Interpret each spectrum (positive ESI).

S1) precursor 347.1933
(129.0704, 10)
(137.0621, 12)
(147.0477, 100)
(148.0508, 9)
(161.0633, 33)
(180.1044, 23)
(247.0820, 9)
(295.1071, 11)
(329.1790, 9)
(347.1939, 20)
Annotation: Level 4: C20H25F2N2O+. It comes off at 262 s.
Peak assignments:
  m/z 329.1790 C20H23F2N2+ (H2O lost)

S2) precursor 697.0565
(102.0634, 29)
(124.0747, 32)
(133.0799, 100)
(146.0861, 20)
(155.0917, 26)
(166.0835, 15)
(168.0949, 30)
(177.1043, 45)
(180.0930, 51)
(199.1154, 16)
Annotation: No annotation. It comes off at 358 s.

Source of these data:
Species: Homo sapiens
Acquired on: maXis
Study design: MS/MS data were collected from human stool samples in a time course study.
Method: maXis instrument, MS/MS
Material: stool
Study: Human Stool Study from Human Stool
